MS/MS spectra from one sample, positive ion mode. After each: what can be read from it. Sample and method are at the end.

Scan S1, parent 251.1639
strong (>30%): 123.0804 [C8H11O+] 251.1629 [precursor]
medium (5-30%): 95.0856 [C7H11+] 109.0649 [C7H9O+] 109.1012 [C8H13+] 111.0441 [C6H7O2+] 113.0598 [C6H9O2+] 119.0856 [C9H11+] 121.1011 [C9H13+] 133.1010 [C10H13+] 137.0960 [C9H13O+] 147.1167 [C11H15+] 149.0596 [C9H9O2+] 151.0726 159.1167 [C12H15+ loss of C3H8O3] 173.1325 [C13H17+ loss of C2H6O3] 175.1116 [C12H15O+ loss of C3H8O2] 187.1480 [C14H19+ loss of CH2O2 + H2O] 191.1065 [C12H15O2+ loss of C3H8O] 191.1430 [C13H19O+ loss of C2H4O2] 193.1221 [C12H17O2+ loss of C3H6O] 205.1220 [C13H17O2+ loss of C2H6O] 205.1585 [C14H21O+ loss of CH2O2] 209.1535 [C13H21O2+ loss of C2H2O] 215.1432 [C15H19O+ loss of 2 H2O] 233.1168 233.1531 [C15H21O2+ loss of H2O]
weak (<5%): 149.0962 [C10H13O+]
Annotation: The ion is C15H23O3+. (p = 1.00). RT 5.1 min.

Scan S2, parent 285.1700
strong (>30%): 239.1642 [C14H23O3+ loss of CH2O2] 267.1582 [C15H23O4+ loss of H2O] 285.1685 [precursor]
medium (5-30%): 121.1011 [C9H13+] 123.0806 [C8H11O+] 124.9999 137.0596 [C8H9O2+] 139.0755 [C8H11O2+] 151.0755 [C9H11O2+] 151.1481 [C11H19+] 155.0701 [C8H11O3+] 160.9763 165.0910 [C10H13O2+] 175.1479 [C13H19+] 183.0651 [C9H11O4+] 203.1431 [C14H19O+ loss of CH6O4] 207.1377 [C13H19O2+ loss of C2H6O3] 211.0966 [C11H15O4+ loss of C4H10O] 211.1690 [C13H23O2+ loss of C2H2O3] 221.1533 [C14H21O2+ loss of CH2O2 + H2O] 222.9686 223.1692 [C14H23O2+ loss of CH2O3] 227.1751 249.1485 [C15H21O3+ loss of 2 H2O]
weak (<5%): 165.0546 179.1429 [C12H19O+] 231.1373 [C15H19O2+ loss of 3 H2O] 253.1917
Annotation: C15H25O5+; most likely C15H24O5 as [M+H]+. No structure assigned. (p = 0.92). RT 5.5 min.

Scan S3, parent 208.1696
strong (>30%): 208.1693 [precursor]
medium (5-30%): 149.0962 [C10H13O+ loss of C3H9N] 150.0994 180.1745 [C12H22N+ loss of CO]
weak (<5%): 93.0701 [C7H9+] 95.0858 [C7H11+] 96.0810 [C6H10N+] 107.0855 [C8H11+] 110.0967 [C7H12N+ loss of C6H10O] 119.0857 [C9H11+ loss of C4H11NO] 120.0809 [C8H10N+ loss of C5H12O] 121.1011 [C9H13+ loss of C4H9NO] 124.1121 [C8H14N+ loss of C5H8O] 125.0707 134.1040 135.0809 [C9H11O+ loss of C4H11N] 137.1073 138.1279 [C9H16N+ loss of C4H6O] 149.0599 151.0754 162.1356 163.1112 [C11H15O+ loss of C2H7N] 163.1484 [C12H19+ loss of CH3NO] 166.1303 190.0948 190.1192 190.1335 190.1585 [C13H20N+ loss of H2O]
Annotation: The ion is C13H22NO+. (p = 0.93). RT 5.6 min.

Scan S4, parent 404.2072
strong (>30%): 91.0543 [C7H7+] 147.0650 [C6H11O4+]
medium (5-30%): 97.0649 [C6H9O+] 99.0441 [C5H7O2+] 101.0594 [C5H9O2+] 105.0333 [C7H5O+] 107.0491 [C7H7O+] 111.0442 [C6H7O2+] 113.0596 [C6H9O2+] 115.0756 [C6H11O2+] 123.0806 [C8H11O+] 129.0546 [C6H9O3+] 140.1434 169.0851 [C9H13O3+] 253.1065 [C13H17O5+] 359.1474 [C20H23O6+ loss of C2H7N]
weak (<5%): 95.0853 100.1121 109.0655 111.0801 121.1004 123.1160 127.0750 139.0724 181.0829 197.1132 247.1339 251.0922
Annotation: The ion is C22H30NO6+. (p = 0.94). RT 5.7 min.

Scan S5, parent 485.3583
strong (>30%): 485.3580 [precursor]
medium (5-30%): 102.0915 [C5H12NO+] 184.1694 [C11H22NO+] 302.1961 [C15H28NO5+]
weak (<5%): 128.1069 [C7H14NO+] 195.0991 279.1564 [C11H23N2O6+] 353.1944 385.2693 [C20H37N2O5+] 411.2359
Annotation: C26H49N2O6+; most likely C26H48N2O6 as [M+H]+. No structure assigned. (p = 0.99). RT 5.8 min.
Ranked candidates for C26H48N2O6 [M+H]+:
  CC1(C)CC(OC(=O)CCC(=O)OC2CC(C)(C)N(CCO)C(C)(C)C2)CC(C)(C)N1CCO 49%
  CCON1C(C)(C)CC(OC(=O)CCC(=O)OC2CC(C)(C)N(OCC)C(C)(C)C2)CC1(C)C 5%
  other 46%

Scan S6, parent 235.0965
strong (>30%): 161.0599 [C10H9O2+ loss of C3H6O2] 189.0911 [C12H13O2+ loss of CH2O2] 217.0860 [C13H13O3+ loss of H2O]
medium (5-30%): 113.0599 [C6H9O2+] 119.0859 [C9H11+] 121.0649 [C8H9O+] 123.0806 [C8H11O+] 135.0806 [C9H11O+] 137.0962 [C9H13O+ loss of C4H2O3] 149.0599 [C9H9O2+ loss of C4H6O2] 151.0755 [C9H11O2+ loss of C4H4O2] 159.1169 161.0963 [C11H13O+ loss of C2H2O3] 161.1325 175.1119 175.1480 177.1276 179.0705 [C10H11O3+ loss of C3H4O] 189.0547 [C11H9O3+ loss of C2H6O] 189.1278 189.1638 191.1069 [C12H15O2+ loss of CO2] 193.0862 [C11H13O3+ loss of C2H2O] 193.1224 193.1587 217.1227 217.1587 235.0970 [precursor]
Annotation: C13H15O4+; most likely C13H14O4 as [M+H]+. No structure assigned. (p = 0.95). RT 5.8 min.

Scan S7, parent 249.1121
strong (>30%): 149.0598 [C9H9O2+]
medium (5-30%): 121.0285 [C7H5O2+] 175.0755 [C11H11O2+ loss of C3H6O2] 175.1117 [C12H15O+ loss of C2H2O3] 189.0911 [C12H13O2+ loss of C2H4O2] 203.1067 [C13H15O2+ loss of CH2O2] 221.1172 [C13H17O3+ loss of CO] 249.1124 [precursor]
weak (<5%): 99.0442 179.1067 231.1017
Annotation: The ion is C14H17O4+. (p = 1.00). RT 6.0 min.

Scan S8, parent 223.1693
strong (>30%): 149.0599 165.1276 [C11H17O+ loss of C3H6O] 223.1690 [precursor]
medium (5-30%): 95.0858 [C7H11+] 107.0858 [C8H11+] 109.1014 [C8H13+] 111.0806 [C7H11O+] 121.1013 [C9H13+] 123.0807 [C8H11O+] 123.1170 [C9H15+] 127.1119 [C8H15O+ loss of C6H8O] 133.1015 [C10H13+ loss of C4H10O2] 135.1171 [C10H15+ loss of C4H8O2] 137.0963 [C9H13O+ loss of C5H10O] 139.1118 [C9H15O+ loss of C5H8O] 147.1171 [C11H15+ loss of C3H8O2] 149.0963 [C10H13O+ loss of C4H10O] 149.1328 [C11H17+ loss of C3H6O2] 151.1119 [C10H15O+ loss of C4H8O] 153.0912 [C9H13O2+ loss of C5H10] 163.1117 [C11H15O+ loss of C3H8O] 163.1483 [C12H19+ loss of C2H4O2] 167.1070 [C10H15O2+ loss of C4H8] 177.1274 [C12H17O+ loss of C2H6O] 187.1482 [C14H19+ loss of 2 H2O] 191.1430 [C13H19O+ loss of CH4O] 205.1224 205.1586 [C14H21O+ loss of H2O]
Annotation: C14H23O2+; most likely C14H22O2 as [M+H]+. No structure assigned. (p = 0.97). RT 6.9 min.

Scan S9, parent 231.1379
strong (>30%): 231.1378 [precursor]
medium (5-30%): 109.0650 [C7H9O+] 135.0806 [C9H11O+ loss of C6H8O] 149.0598 [C9H9O2+ loss of C6H10] 161.0961 [C11H13O+ loss of C4H6O] 173.0960 [C12H13O+ loss of C3H6O] 175.0756 [C11H11O2+ loss of C4H8] 175.1118 [C12H15O+ loss of C3H4O] 189.0910 [C12H13O2+ loss of C3H6] 189.1275 [C13H17O+ loss of C2H2O] 203.1068 [C13H15O2+ loss of C2H4] 203.1430 [C14H19O+ loss of CO]
weak (<5%): 107.0494 [C7H7O+] 109.1013 [C8H13+] 121.0284 [C7H5O2+] 121.0651 [C8H9O+] 133.0649 [C9H9O+ loss of C6H10O] 147.0805 [C10H11O+ loss of C5H8O] 149.0962 [C10H13O+ loss of C5H6O] 159.0805 [C11H11O+ loss of C4H8O] 161.0598 [C10H9O2+ loss of C5H10] 175.0158 185.0962 [C13H13O+ loss of C2H6O] 187.1118 [C13H15O+ loss of C2H4O] 202.0987 202.1316 203.0708 213.1273 [C15H17O+ loss of H2O]
Annotation: The ion is C15H19O2+. (p = 0.99). RT 7.0 min.

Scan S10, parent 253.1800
strong (>30%): 149.0597 164.0832 [C10H12O2+•] 177.1273 [C12H17O+ loss of C3H8O2] 193.1585 [C13H21O+ loss of C2H4O2] 196.1695 217.1586 [C15H21O+ loss of 2 H2O] 235.1691 [C15H23O2+ loss of H2O] 253.1786 [precursor]
medium (5-30%): 107.0855 [C8H11+] 109.1013 [C8H13+] 111.0805 [C7H11O+] 113.0598 [C6H9O2+] 121.1012 [C9H13+] 123.0806 [C8H11O+] 125.0961 [C8H13O+] 135.0804 [C9H11O+] 137.0960 [C9H13O+] 139.1118 [C9H15O+] 149.1325 [C11H17+] 159.1168 [C12H15+ loss of C3H10O3] 166.0623 175.1118 [C12H15O+ loss of C3H10O2] 175.1480 [C13H19+ loss of C2H6O3] 189.1638 [C14H21+ loss of CH2O2 + H2O] 191.1067 [C12H15O2+ loss of C3H10O] 207.1741 [C14H23O+ loss of CH2O2] 219.1380 [C14H19O2+ loss of CH6O] 236.2008
Annotation: C15H25O3+; most likely C15H24O3 as [M+H]+. No structure assigned. (p = 0.95). RT 7.0 min.

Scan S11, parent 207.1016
strong (>30%): 189.0911 [C12H13O2+ loss of H2O] 207.1017 [precursor]
medium (5-30%): 149.0962 161.0962 [C11H13O+ loss of CH2O2]
weak (<5%): 133.0649 [C9H9O+ loss of C3H6O2] 151.0755 [C9H11O2+ loss of C3H4O] 161.0598
Annotation: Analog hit: 1-acetyl-2,4-dimethoxybenzene | COc1ccc(C(C)=O)c(OC)c1 | [M+H]+ | delta +26.0157 | +C2H2. That gives C12H14O3 ([M+H]+). Most simply C2H2 more (two carbons and a double bond), position undetermined. Treat the relationship as a lead only. RT 7.1 min.

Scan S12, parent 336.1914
strong (>30%): 252.1342 [C12H18N3O3+ loss of C5H8O] 318.1813 [C17H24N3O3+ loss of H2O]
medium (5-30%): 168.0766 [C7H10N3O2+] 336.1921 [precursor]
Annotation: Level 4: C17H25N3O4 | [M+H]+. RT 7.3 min.

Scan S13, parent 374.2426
strong (>30%): 374.2437 [precursor]
medium (5-30%): 292.2022 [C16H26N3O2+ loss of C5H6O] 318.1815 [C17H24N3O3+ loss of C4H8]
weak (<5%): 140.1434 187.0965 290.1862 [C16H24N3O2+ loss of C5H8O] 291.1705 [C16H23N2O3+ loss of C5H9N] 300.1708 [C17H22N3O2+ loss of C4H10O] 332.2330 [C19H30N3O2+ loss of C2H2O] 356.2333 [C21H30N3O2+ loss of H2O]
Annotation: Formula C21H31N3O3 ([M+H]+), rings plus double bonds: 8. No structure assigned. RT 7.4 min.

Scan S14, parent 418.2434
strong (>30%): 129.0547 [C6H9O3+] 201.1119 [C10H17O4+]
medium (5-30%): 101.0599 [C5H9O2+] 111.0442 [C6H7O2+] 147.0652 [C6H11O4+] 183.1015 [C10H15O3+] 255.1589 [C14H23O4+] 311.1490 329.1596 401.2173 [C20H33O8+ loss of NH3]
Annotation: Formula C20H32O8, ion [M+NH4]+. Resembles (AA-BD)2 cylic (O=C1CCCCC(=O)OCCCCOC(=O)CCCCC(=O)OCCCCO1) but not peak for peak; possibly an isomer. RT 7.5 min.

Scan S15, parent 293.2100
strong (>30%): 293.2093 [precursor]
medium (5-30%): 123.0805 [C8H11O+] 137.0961 [C9H13O+] 149.0597 [C9H9O2+] 257.1900 [C18H25O+ loss of 2 H2O] 275.2001 [C18H27O2+ loss of H2O]
weak (<5%): 107.0855 [C8H11+] 109.0648 [C7H9O+] 109.1011 [C8H13+] 113.0598 [C6H9O2+] 121.1013 [C9H13+] 123.1167 [C9H15+] 125.0963 [C8H13O+] 139.1118 [C9H15O+] 147.1169 [C11H15+] 151.1116 [C10H15O+] 155.1067 [C9H15O2+] 165.1273 [C11H17O+] 179.1064 [C11H15O2+] 179.1433 [C12H19O+] 209.1290 217.1588 [C15H21O+ loss of C3H8O2] 233.1525 [C15H21O2+ loss of C3H8O] 233.1900 [C16H25O+ loss of C2H4O2] 235.1690 [C15H23O2+ loss of C3H6O] 239.1789 [C18H23+ loss of 3 H2O] 247.2054 [C17H27O+ loss of CH2O2] 275.1590
Annotation: The ion is C18H29O3+. (p = 0.99). RT 7.5 min.

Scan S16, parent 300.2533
strong (>30%): 151.1481 [C11H19+] 196.1413 237.1844 [C15H25O2+ loss of C2H9NO] 255.1943 [C15H27O3+ loss of C2H7N] 282.2428 [C17H32NO2+ loss of H2O]
medium (5-30%): 95.0856 [C7H11+] 109.1007 [C8H13+] 110.1047 112.1120 [C7H14N+] 113.0601 [C6H9O2+] 113.9510 123.9579 140.1067 [C8H14NO+] 140.1435 [C9H18N+] 149.0585 155.1058 [C9H15O2+] 162.0543 168.1758 [C11H22N+] 181.0527 273.1574
Annotation: The ion is C17H34NO3+. (p = 0.94). RT 7.6 min.

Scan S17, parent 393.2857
strong (>30%): 376.2596 [C21H34N3O3+ loss of NH3]
Annotation: The ion is C21H37N4O3+. (p = 0.98). RT 7.6 min.

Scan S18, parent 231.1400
strong (>30%): 231.1379 [precursor]
weak (<5%): 95.0856 [C7H11+] 107.0856 [C8H11+] 109.0649 [C7H9O+] 109.1013 [C8H13+] 121.1013 [C9H13+] 123.1169 [C9H15+] 135.0805 [C9H11O+ loss of C6H8O] 135.1169 [C10H15+ loss of C5H4O2] 137.1326 147.0804 [C10H11O+ loss of C5H8O] 149.0598 [C9H9O2+ loss of C6H10] 161.0960 [C11H13O+ loss of C4H6O] 161.1326 [C12H17+ loss of C3H2O2] 173.0962 [C12H13O+ loss of C3H6O] 175.0153 175.0754 [C11H11O2+ loss of C4H8] 175.1117 [C12H15O+ loss of C3H4O] 175.1480 [C13H19+ loss of C2O2] 187.1115 [C13H15O+ loss of C2H4O] 189.0909 [C12H13O2+ loss of C3H6] 189.1273 [C13H17O+ loss of C2H2O] 189.1642 203.0706 203.1067 [C13H15O2+ loss of C2H4] 203.1431 [C14H19O+ loss of CO] 213.1274 [C15H17O+ loss of H2O] 216.1142 [C14H16O2+•]
Annotation: The ion is C15H19O2+. (p = 0.92). RT 8.9 min.

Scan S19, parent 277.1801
strong (>30%): 109.1014 [C8H13+] 149.0599 [C9H9O2+] 217.1587 [C15H21O+ loss of C2H4O2] 277.1775 [precursor]
medium (5-30%): 93.0701 [C7H9+] 95.0858 [C7H11+] 123.0806 [C8H11O+] 135.0806 [C9H11O+] 137.0963 [C9H13O+] 149.0234 [C8H5O3+] 155.1068 [C9H15O2+] 177.0910 [C11H13O2+] 189.1275 [C13H17O+ loss of C4H8O2] 201.1274 [C14H17O+ loss of C3H8O2] 203.0703 215.1432 [C15H19O+ loss of C2H6O2] 217.1217 [C14H17O2+ loss of C3H8O] 221.1173 [C13H17O3+ loss of C4H8] 235.1330 [C14H19O3+ loss of C3H6] 259.1329 259.1695 [C17H23O2+ loss of H2O]
weak (<5%): 113.0961 [C7H13O+] 121.0285 [C7H5O2+] 161.0964 175.1122 203.1066 [C13H15O2+ loss of C4H10O] 231.1387 [C15H19O2+ loss of C2H6O] 259.2066
Annotation: The ion is C17H25O3+. (p = 1.00). RT 9.0 min.

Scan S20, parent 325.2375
strong (>30%): 261.2212 [C18H29O+ loss of CH2O2 + H2O] 289.2162 [C19H29O2+ loss of 2 H2O]
medium (5-30%): 109.1013 [C8H13+] 113.0599 [C6H9O2+] 121.1012 [C9H13+] 123.1169 [C9H15+] 137.0961 [C9H13O+] 151.1116 [C10H15O+] 151.1481 [C11H19+] 155.1067 [C9H15O2+] 161.0960 [C11H13O+] 177.1275 [C12H17O+] 179.1429 [C12H19O+] 195.1380 [C12H19O2+] 203.0701 271.2057 [C19H27O+ loss of 3 H2O] 278.2116 279.2318 [C18H31O2+ loss of CH2O2] 307.2268 [C19H31O3+ loss of H2O]
weak (<5%): 95.0857 [C7H11+] 97.1013 123.0806 137.1326 140.1434 165.1636 203.1194 209.1534 [C13H21O2+] 243.2110
Annotation: C19H33O4+; most likely C19H32O4 as [M+H]+. No structure assigned. (p = 0.92). RT 9.1 min.

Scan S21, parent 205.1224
strong (>30%): 205.1223 [precursor]
medium (5-30%): 135.0806 [C9H11O+ loss of C4H6O] 149.0962 [C10H13O+ loss of C3H4O] 177.0911 [C11H13O2+ loss of C2H4] 177.1275 [C12H17O+ loss of CO]
weak (<5%): 107.0493 [C7H7O+ loss of C6H10O] 107.0856 109.1014 [C8H13+ loss of C5H4O2] 121.1013 [C9H13+ loss of C4H4O2] 135.1170 [C10H15+ loss of C3H2O2] 149.0598 [C9H9O2+ loss of C4H8] 149.1326 [C11H17+ loss of C2O2] 159.0806 [C11H11O+ loss of C2H6O] 163.1119 [C11H15O+ loss of C2H2O] 163.1482 176.0831 177.0555 187.0753 187.1117 [C13H15O+ loss of H2O]
Annotation: The ion is C13H17O2+. (p = 0.99). RT 9.4 min.
Ranked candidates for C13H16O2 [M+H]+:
  4-ethoxy-5,6,7,8-tetrahydronaphthalene-1-carbaldehyde, CCOc1ccc(C=O)c2c1CCCC2 9%
  6,8-diethyl-3,4-dihydrochromen-2-one, CCc1cc(CC)c2c(c1)CCC(=O)O2 4%
  other 87%

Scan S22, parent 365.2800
strong (>30%): 365.2785 [precursor]
medium (5-30%): 126.0527 [C4H9NNaO2+] 262.2143 [C15H29NNaO+] 307.2721 [C17H36N2NaO+ loss of C2H2O2] 347.1530
weak (<5%): 98.9755 140.1434 [C9H18N+] 149.0598 [C9H9O2+] 209.1510 [C11H22NaO2+] 210.1554 211.1676 240.2320 [C15H30NO+] 249.1850 [C16H25O2+] 321.2878 [C18H38N2NaO+ loss of CO2] 347.2499
Annotation: [M+Na]+ of C19H38N2O3: Lauramidopropyl betaine, CCCCCCCCCCCC(=O)NCCC[N+](C)(C)CC(=O)[O-], or an isomer much like it. (p = 0.90). RT 9.8 min.
Ranked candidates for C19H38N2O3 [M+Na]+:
  Lauramidopropyl betaine, CCCCCCCCCCCC(=O)NCCC[N+](C)(C)CC(=O)[O-] 90%
  other 10%

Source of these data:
Source: Homo sapiens
Instrument: LTQ Orbitrap Velos
Preparation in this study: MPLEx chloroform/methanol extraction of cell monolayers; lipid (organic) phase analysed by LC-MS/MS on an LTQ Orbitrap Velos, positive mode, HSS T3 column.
Treatment: icMERS-CoV infection
Method: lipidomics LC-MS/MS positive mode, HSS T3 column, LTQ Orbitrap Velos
Material: primary human airway epithelial cells
Time: 12 h
Dataset: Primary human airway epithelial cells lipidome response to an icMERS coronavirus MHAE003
